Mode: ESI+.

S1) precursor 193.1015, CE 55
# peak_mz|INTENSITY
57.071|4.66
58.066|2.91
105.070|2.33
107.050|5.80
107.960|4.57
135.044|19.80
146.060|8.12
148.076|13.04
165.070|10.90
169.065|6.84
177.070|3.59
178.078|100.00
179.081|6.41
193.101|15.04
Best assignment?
Composition C15H13+; not identified further. It comes off at 8.8 min.
Peak formulas, by exact mass: m/z 165.070 C13H9+; m/z 178.078 C14H10+•; m/z 193.101 C15H13+ precursor
Candidates for C15H14O [M+H-H2O]+, with the chance of each: 10-methyl-9,10-dihydroanthracen-9-ol, CC1c2ccccc2C(O)c2ccccc21 (0.09); p-Methoxystilbene, COc1ccc(C=Cc2ccccc2)cc1 (0.07); other (0.84)

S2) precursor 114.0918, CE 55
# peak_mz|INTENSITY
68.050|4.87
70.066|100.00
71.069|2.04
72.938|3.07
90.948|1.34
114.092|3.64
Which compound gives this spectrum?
Composition C6H12NO+; not identified further. Possibly formed in the source. It comes off at 8.8 min.
Peak formulas, by exact mass: m/z 68.050 C4H6N+; m/z 70.066 C4H8N+; m/z 114.092 C6H12NO+ precursor

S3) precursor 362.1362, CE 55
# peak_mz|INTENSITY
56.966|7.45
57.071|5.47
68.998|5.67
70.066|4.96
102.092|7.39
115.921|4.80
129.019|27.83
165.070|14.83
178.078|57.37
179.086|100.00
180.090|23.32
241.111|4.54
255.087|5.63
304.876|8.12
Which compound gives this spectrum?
Composition C20H21NNaO4+; not identified further. Another ion of the same compound would help confirm this. It comes off at 9.2 min.
Peak formulas, by exact mass: m/z 57.071 C4H9+; m/z 68.998 C3HO2+; m/z 70.066 C4H8N+; m/z 102.092 C5H12NO+; m/z 129.019 C5H5O4+; m/z 165.070 C13H9+; m/z 178.078 C14H10+•; m/z 179.086 C14H11+

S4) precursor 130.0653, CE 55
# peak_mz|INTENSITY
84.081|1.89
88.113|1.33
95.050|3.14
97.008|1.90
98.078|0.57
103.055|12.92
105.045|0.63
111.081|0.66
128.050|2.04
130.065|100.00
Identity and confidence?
Composition C9H8N+; not identified further. Possibly formed in the source. It comes off at 9.4 min.
Peak formulas, by exact mass: m/z 103.055 C8H7+; m/z 130.065 C9H8N+ precursor

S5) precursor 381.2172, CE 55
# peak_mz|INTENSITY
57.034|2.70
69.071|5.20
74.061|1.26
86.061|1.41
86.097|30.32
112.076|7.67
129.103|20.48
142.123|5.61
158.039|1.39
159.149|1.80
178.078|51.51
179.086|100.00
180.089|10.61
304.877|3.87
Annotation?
Likely formula C23H28N2O3 ([M+H]+, ion C23H29N2O3+). It comes off at 8.9 min.
Peak formulas, by exact mass: m/z 69.071 C5H9+; m/z 86.097 C5H12N+; m/z 112.076 C6H10NO+; m/z 129.103 C6H13N2O+; m/z 142.123 C8H16NO+; m/z 178.078 C14H10+•; m/z 179.086 C14H11+
Candidates for C23H28N2O3 [M+H]+, with the chance of each: CCC(=O)NCCCCCNC(=O)OCC1c2ccccc2-c2ccccc21 (in silico) (0.21); other (0.79)

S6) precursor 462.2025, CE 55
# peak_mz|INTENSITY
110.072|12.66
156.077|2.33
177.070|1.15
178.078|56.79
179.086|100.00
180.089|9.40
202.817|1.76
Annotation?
Composition C26H28N3O5+; not identified further. Another ion of the same compound would help confirm this. It comes off at 8.9 min.
Peak formulas, by exact mass: m/z 110.072 C5H8N3+; m/z 178.078 C14H10+•; m/z 179.086 C14H11+

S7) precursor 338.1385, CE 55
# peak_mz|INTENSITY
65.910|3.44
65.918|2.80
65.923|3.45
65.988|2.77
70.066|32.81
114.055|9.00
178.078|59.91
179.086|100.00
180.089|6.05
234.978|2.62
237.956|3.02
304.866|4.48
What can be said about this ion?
Composition C20H20NO4+; not identified further. It comes off at 8.7 min.
Peak formulas, by exact mass: m/z 70.066 C4H8N+; m/z 114.055 C5H8NO2+; m/z 178.078 C14H10+•; m/z 179.086 C14H11+

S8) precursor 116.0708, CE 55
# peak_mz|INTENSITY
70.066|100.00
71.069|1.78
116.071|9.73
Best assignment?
[M+H]+ of C5H9NO2: Proline, O=C(O)C1CCCN1. It comes off at 8.7 min.
Peak formulas, by exact mass: m/z 70.066 C4H8N+ pyrrolinium (proline/pyrrolidine immonium); m/z 116.071 C5H10NO2+ precursor
Candidates for C5H9NO2 [M+H]+, with the chance of each: Proline, O=C(O)C1CCCN1 (0.92); other (0.08)

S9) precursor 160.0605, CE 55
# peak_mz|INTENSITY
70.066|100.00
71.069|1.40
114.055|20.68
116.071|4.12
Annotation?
Likely formula C6H9NO4 ([M+H]+, ion C6H10NO4+). It comes off at 8.7 min.
Peak formulas, by exact mass: m/z 70.066 C4H8N+; m/z 114.055 C5H8NO2+; m/z 116.071 C5H10NO2+
Candidates for C6H9NO4 [M+H]+, with the chance of each: pyrrolidine-1,2-dicarboxylic acid, O=C(O)C1CCCN1C(=O)O (0.43); O=COC(=O)OC1CCCN1 (in silico) (0.03); other (0.54)

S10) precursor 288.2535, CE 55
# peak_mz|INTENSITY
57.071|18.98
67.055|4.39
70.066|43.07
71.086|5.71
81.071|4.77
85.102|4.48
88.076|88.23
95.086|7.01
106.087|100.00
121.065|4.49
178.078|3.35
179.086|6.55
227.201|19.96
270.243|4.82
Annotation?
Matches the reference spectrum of Lauryl diethanolamide. Formula C16H33NO3, ion [M+H]+, structure CCCCCCCCCCCC(=O)N(CCO)CCO. Branching and double-bond position are not determined by this spectrum. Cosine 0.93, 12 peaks. It comes off at 9.3 min.
Peak formulas, by exact mass: m/z 57.071 C4H9+; m/z 67.055 C5H7+; m/z 70.066 C4H8N+; m/z 71.086 C5H11+; m/z 81.071 C6H9+; m/z 88.076 C4H10NO+; m/z 95.086 C7H11+; m/z 106.087 C4H12NO2+; m/z 227.201 C14H27O2+

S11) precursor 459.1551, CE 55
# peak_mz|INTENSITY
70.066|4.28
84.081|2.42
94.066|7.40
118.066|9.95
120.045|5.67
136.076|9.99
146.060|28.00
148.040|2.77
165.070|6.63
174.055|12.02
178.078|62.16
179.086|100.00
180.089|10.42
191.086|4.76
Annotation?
Composition C26H23N2O6+; not identified further. It comes off at 8.7 min.
Peak formulas, by exact mass: m/z 70.066 C4H8N+; m/z 94.066 C6H8N+; m/z 118.066 C8H8N+; m/z 120.045 C7H6NO+; m/z 136.076 C8H10NO+; m/z 146.060 C9H8NO+; m/z 165.070 C13H9+; m/z 174.055 C10H8NO2+; m/z 178.078 C14H10+•; m/z 179.086 C14H11+; m/z 191.086 C15H11+

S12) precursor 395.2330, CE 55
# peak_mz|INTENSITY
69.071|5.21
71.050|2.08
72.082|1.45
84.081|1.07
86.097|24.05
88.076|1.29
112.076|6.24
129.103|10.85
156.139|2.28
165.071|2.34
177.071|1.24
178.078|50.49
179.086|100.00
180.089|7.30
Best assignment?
Composition C24H31N2O3+; not identified further. Class: Fluorenes. It comes off at 9.3 min.
Peak formulas, by exact mass: m/z 69.071 C5H9+; m/z 86.097 C5H12N+; m/z 112.076 C6H10NO+; m/z 129.103 C6H13N2O+; m/z 178.078 C14H10+•; m/z 179.086 C14H11+

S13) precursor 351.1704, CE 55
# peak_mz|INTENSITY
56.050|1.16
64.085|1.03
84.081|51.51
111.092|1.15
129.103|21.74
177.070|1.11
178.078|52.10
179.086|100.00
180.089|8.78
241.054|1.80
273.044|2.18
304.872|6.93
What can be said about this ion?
Likely formula C21H22N2O3 ([M+H]+, ion C21H23N2O3+). It comes off at 8.8 min.
Peak formulas, by exact mass: m/z 84.081 C5H10N+; m/z 129.103 C6H13N2O+; m/z 178.078 C14H10+•; m/z 179.086 C14H11+
Candidates, with the chance of each: 9H-fluoren-9-ylmethyl N-[(3S)-2-oxoazepan-3-yl]carbamate, O=C(NC1CCCCNC1=O)OCC1c2ccccc2-c2ccccc21 as [M+H]+ (0.43); Fmoc-Lys-OH, NCCCCC(NC(=O)OCC1c2ccccc2-c2ccccc21)C(=O)O as [M+H-H2O]+ (0.16); other (0.41)

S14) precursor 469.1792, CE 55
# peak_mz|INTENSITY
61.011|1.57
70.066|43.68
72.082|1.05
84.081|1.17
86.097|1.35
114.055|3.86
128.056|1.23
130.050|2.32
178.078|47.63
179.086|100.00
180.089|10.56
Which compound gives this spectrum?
Composition C25H29N2O5S+; not identified further. It comes off at 8.8 min.
Peak formulas, by exact mass: m/z 70.066 C4H8N+

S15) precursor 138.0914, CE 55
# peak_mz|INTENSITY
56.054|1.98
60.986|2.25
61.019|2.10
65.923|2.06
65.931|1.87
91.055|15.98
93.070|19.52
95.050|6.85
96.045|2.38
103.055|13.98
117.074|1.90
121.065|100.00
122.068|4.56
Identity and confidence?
Composition C8H12NO+; not identified further. Class: Benzene and substituted derivatives. It comes off at 9.4 min.
Peak formulas, by exact mass: m/z 91.055 C7H7+; m/z 93.070 C7H9+; m/z 95.050 C6H7O+; m/z 103.055 C8H7+; m/z 121.065 C8H9O+

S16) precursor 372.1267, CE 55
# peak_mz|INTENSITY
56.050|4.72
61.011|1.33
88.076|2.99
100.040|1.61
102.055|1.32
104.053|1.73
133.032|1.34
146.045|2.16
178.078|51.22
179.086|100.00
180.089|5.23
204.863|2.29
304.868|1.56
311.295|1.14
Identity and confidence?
Composition C20H22NO4S+; not identified further. It comes off at 9.2 min.
Peak formulas, by exact mass: m/z 56.050 C3H6N+; m/z 178.078 C14H10+•; m/z 179.086 C14H11+

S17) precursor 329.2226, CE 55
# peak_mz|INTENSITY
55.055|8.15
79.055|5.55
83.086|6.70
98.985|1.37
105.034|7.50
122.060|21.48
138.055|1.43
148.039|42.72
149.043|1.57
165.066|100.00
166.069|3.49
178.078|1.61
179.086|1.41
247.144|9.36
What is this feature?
Likely formula C20H28N2O2 ([M+H]+, ion C20H29N2O2+). It comes off at 9.0 min.
Peak formulas, by exact mass: m/z 55.055 C4H7+; m/z 79.055 C6H7+; m/z 83.086 C6H11+; m/z 105.034 C7H5O+; m/z 122.060 C7H8NO+; m/z 148.039 C8H6NO2+; m/z 165.066 C8H9N2O2+; m/z 247.144 C14H19N2O2+
Candidates for C20H28N2O2 [M+H]+, with the chance of each: 4-N,4-N-dicyclohexylbenzene-1,4-dicarboxamide, NC(=O)c1ccc(C(=O)N(C2CCCCC2)C2CCCCC2)cc1 (0.09); 3-N,3-N-dicyclohexylbenzene-1,3-dicarboxamide, NC(=O)c1cccc(C(=O)N(C2CCCCC2)C2CCCCC2)c1 (0.09); other (0.82)

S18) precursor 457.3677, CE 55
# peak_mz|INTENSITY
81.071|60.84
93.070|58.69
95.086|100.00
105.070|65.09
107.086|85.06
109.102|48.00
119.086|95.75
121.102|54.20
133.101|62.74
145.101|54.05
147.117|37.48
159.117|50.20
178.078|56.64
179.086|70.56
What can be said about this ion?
Likely formula C30H48O3 ([M+H]+, ion C30H49O3+). It comes off at 9.2 min.
Peak formulas, by exact mass: m/z 81.071 C6H9+; m/z 93.070 C7H9+; m/z 95.086 C7H11+; m/z 105.070 C8H9+; m/z 107.086 C8H11+; m/z 109.102 C8H13+; m/z 119.086 C9H11+; m/z 121.102 C9H13+; m/z 133.101 C10H13+; m/z 145.101 C11H13+; m/z 147.117 C11H15+; m/z 159.117 C12H15+; m/z 178.078 C14H10+•; m/z 179.086 C14H11+

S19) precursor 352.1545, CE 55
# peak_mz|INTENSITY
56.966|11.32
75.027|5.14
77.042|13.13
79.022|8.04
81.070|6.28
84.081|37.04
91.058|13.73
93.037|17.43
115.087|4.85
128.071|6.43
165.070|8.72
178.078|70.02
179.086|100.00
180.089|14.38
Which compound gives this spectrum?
Composition C21H22NO4+; not identified further. It comes off at 9.2 min.
Peak formulas, by exact mass: m/z 81.070 C6H9+; m/z 84.081 C5H10N+; m/z 128.071 C6H10NO2+; m/z 165.070 C13H9+; m/z 178.078 C14H10+•; m/z 179.086 C14H11+

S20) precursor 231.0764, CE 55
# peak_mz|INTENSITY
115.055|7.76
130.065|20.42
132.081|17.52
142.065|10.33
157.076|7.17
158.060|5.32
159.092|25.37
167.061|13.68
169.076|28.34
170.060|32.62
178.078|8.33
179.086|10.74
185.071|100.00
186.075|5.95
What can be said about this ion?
Likely formula C12H10N2O3 ([M+H]+, ion C12H11N2O3+). It comes off at 9.4 min.
Peak formulas, by exact mass: m/z 115.055 C9H7+; m/z 130.065 C9H8N+; m/z 132.081 C9H10N+; m/z 142.065 C10H8N+; m/z 157.076 C10H9N2+; m/z 158.060 C10H8NO+; m/z 159.092 C10H11N2+; m/z 167.061 C11H7N2+; m/z 169.076 C11H9N2+; m/z 170.060 C11H8NO+; m/z 185.071 C11H9N2O+

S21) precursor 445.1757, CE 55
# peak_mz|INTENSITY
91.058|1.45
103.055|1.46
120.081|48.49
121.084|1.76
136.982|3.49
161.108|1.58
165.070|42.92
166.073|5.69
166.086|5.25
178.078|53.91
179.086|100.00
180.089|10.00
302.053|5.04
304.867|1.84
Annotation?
Likely formula C26H24N2O5 ([M+H]+, ion C26H25N2O5+). It comes off at 8.8 min.
Peak formulas, by exact mass: m/z 120.081 C8H10N+; m/z 165.070 C13H9+; m/z 166.086 C9H12NO2+; m/z 178.078 C14H10+•; m/z 179.086 C14H11+
Candidates for C26H24N2O5 [M+H]+, with the chance of each: O=C(CNC(=O)OCC1c2ccccc2-c2ccccc21)NC(Cc1ccccc1)C(=O)O (0.44); O=C(O)CNC(=O)C(Cc1ccccc1)NC(=O)OCC1c2ccccc2-c2ccccc21 (0.05); other (0.51)

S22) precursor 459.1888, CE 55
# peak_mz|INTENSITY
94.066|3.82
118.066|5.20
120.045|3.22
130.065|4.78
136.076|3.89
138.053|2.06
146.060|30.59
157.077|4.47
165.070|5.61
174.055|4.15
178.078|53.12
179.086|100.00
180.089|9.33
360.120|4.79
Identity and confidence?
Likely formula C25H28N2O5 ([M+Na]+, ion C25H28N2NaO5+). Another ion of the same compound would help confirm this. It comes off at 8.9 min.
Peak formulas, by exact mass: m/z 118.066 C8H8N+; m/z 130.065 C9H8N+; m/z 146.060 C9H8NO+; m/z 157.077 C10H9N2+; m/z 165.070 C13H9+; m/z 174.055 C10H8NO2+; m/z 178.078 C14H10+•; m/z 179.086 C14H11+

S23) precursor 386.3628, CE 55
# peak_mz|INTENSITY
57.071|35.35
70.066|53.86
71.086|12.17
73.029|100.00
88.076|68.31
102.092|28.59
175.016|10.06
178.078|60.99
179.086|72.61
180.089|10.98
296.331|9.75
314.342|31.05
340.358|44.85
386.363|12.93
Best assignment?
Composition C23H48NO3+; not identified further. It comes off at 9.2 min.
Peak formulas, by exact mass: m/z 57.071 C4H9+; m/z 70.066 C4H8N+; m/z 71.086 C5H11+; m/z 73.029 C3H5O2+; m/z 88.076 C4H10NO+; m/z 102.092 C5H12NO+; m/z 296.331 C20H42N+; m/z 386.363 C23H48NO3+ precursor

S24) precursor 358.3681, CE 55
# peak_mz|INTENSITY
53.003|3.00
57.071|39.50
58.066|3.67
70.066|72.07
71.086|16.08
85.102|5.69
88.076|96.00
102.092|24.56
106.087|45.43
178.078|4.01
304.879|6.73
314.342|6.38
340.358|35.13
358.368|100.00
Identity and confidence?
Composition C22H48NO2+; not identified further. It comes off at 9.0 min.
Peak formulas, by exact mass: m/z 57.071 C4H9+; m/z 71.086 C5H11+; m/z 85.102 C6H13+; m/z 340.358 C22H46NO+; m/z 358.368 C22H48NO2+ precursor

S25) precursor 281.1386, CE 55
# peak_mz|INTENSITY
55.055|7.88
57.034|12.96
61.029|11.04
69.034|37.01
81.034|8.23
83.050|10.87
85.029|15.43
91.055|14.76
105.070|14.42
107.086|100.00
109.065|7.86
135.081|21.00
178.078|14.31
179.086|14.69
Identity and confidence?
Composition C15H21O5+; not identified further. It comes off at 9.2 min.
Peak formulas, by exact mass: m/z 55.055 C4H7+; m/z 57.034 C3H5O+; m/z 61.029 C2H5O2+; m/z 69.034 C4H5O+; m/z 81.034 C5H5O+; m/z 83.050 C5H7O+; m/z 85.029 C4H5O2+; m/z 91.055 C7H7+; m/z 105.070 C8H9+; m/z 107.086 C8H11+; m/z 109.065 C7H9O+; m/z 135.081 C9H11O+; m/z 178.078 C14H10+•; m/z 179.086 C14H11+
Candidates for C15H22O6 [M+H-H2O]+, with the chance of each: Cc1ccc(C2OC(CO)C(O)C(C(O)CO)O2)cc1C (0.27); Cc1ccc(C2OCC(O)C(C(O)C(O)CO)O2)cc1C (0.09); Cc1ccc(C2OCC(O)C(C(O)C(O)CO)O2)c(C)c1 (0.07); other (0.57)

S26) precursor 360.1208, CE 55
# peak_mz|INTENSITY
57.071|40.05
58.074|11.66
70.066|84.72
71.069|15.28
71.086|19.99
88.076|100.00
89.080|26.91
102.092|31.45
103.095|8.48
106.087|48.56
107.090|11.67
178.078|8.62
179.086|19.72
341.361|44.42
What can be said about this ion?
Likely formula C20H19NO4 ([M+Na]+, ion C20H19NNaO4+). Class: Fluorenes. Another ion of the same compound would help confirm this. It comes off at 9.0 min.
Peak formulas, by exact mass: m/z 57.071 C4H9+; m/z 70.066 C4H8N+; m/z 71.086 C5H11+; m/z 88.076 C4H10NO+; m/z 102.092 C5H12NO+; m/z 106.087 C4H12NO2+; m/z 179.086 C14H11+

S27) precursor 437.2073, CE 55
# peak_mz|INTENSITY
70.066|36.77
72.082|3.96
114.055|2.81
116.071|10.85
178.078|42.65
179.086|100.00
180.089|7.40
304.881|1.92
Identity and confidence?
Likely formula C25H28N2O5 ([M+H]+, ion C25H29N2O5+). It comes off at 9.0 min.
Peak formulas, by exact mass: m/z 70.066 C4H8N+; m/z 116.071 C5H10NO2+; m/z 178.078 C14H10+•; m/z 179.086 C14H11+
Candidates for C25H28N2O5 [M+H]+, with the chance of each: CC(C)C(NC(=O)OCC1c2ccccc2-c2ccccc21)C(=O)N1CCCC1C(=O)O (0.33); CC(C)C(NC(=O)C1CCCN1C(=O)OCC1c2ccccc2-c2ccccc21)C(=O)O (0.09); other (0.58)

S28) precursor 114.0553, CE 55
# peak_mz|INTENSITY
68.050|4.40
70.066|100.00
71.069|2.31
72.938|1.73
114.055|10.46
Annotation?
Likely formula C5H7NO2 ([M+H]+, ion C5H8NO2+). It comes off at 8.7 min.
Peak formulas, by exact mass: m/z 68.050 C4H6N+; m/z 70.066 C4H8N+; m/z 114.055 C5H8NO2+ precursor
Candidates for C5H7NO2 [M+H]+, with the chance of each: 3,4-Dihydro-2H-pyrrole-5-carboxylic acid, O=C(O)C1=NCCC1 (0.13); 6-oxa-1-azabicyclo[3.2.0]heptan-7-one, O=C1OC2CCCN12 (0.05); other (0.82)

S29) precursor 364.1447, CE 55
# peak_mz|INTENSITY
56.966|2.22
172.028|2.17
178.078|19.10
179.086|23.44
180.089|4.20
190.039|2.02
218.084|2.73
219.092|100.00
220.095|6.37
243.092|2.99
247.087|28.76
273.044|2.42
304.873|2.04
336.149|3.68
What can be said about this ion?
Likely formula C24H17N3O ([M+H]+, ion C24H18N3O+). It comes off at 8.8 min.
Peak formulas, by exact mass: m/z 178.078 C14H10+•; m/z 179.086 C14H11+; m/z 219.092 C15H11N2+; m/z 247.087 C16H11N2O+
Candidates for C24H17N3O [M+H]+, with the chance of each: Trisindoline, O=C1Nc2ccccc2C1(c1c[nH]c2ccccc12)c1c[nH]c2ccccc12 (0.30); 3,3-bis(1H-indol-2-yl)-1H-indol-2-one, O=C1Nc2ccccc2C1(c1cc2ccccc2[nH]1)c1cc2ccccc2[nH]1 (0.10); O=C1Nc2ccccc2C1(c1cc2ccccc2[nH]1)c1c[nH]c2ccccc12 (in silico) (0.03); other (0.57)

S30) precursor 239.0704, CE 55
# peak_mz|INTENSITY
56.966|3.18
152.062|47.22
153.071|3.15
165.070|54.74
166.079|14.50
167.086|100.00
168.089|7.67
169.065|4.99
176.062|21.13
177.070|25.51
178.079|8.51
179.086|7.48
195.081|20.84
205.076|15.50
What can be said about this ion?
Composition C15H11O3+; not identified further. It comes off at 9.1 min.
Peak formulas, by exact mass: m/z 152.062 C12H8+•; m/z 165.070 C13H9+; m/z 166.079 C13H10+•; m/z 167.086 C13H11+; m/z 169.065 C12H9O+; m/z 176.062 C14H8+•; m/z 177.070 C14H9+; m/z 195.081 C14H11O+

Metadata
Organism or sample type: Bacteroides thetaiotaomicron
MS platform: Thermo Q-Exactive HF
Sample metadata: method: Fmoc-derivatization-LC-HRMS; strain: ATCC 29148; material: microbial cells; time: 24 h; treatment: 13C-labelled inulin tracer; sample source: Bacteroides thetaiotaomicron cells
Study: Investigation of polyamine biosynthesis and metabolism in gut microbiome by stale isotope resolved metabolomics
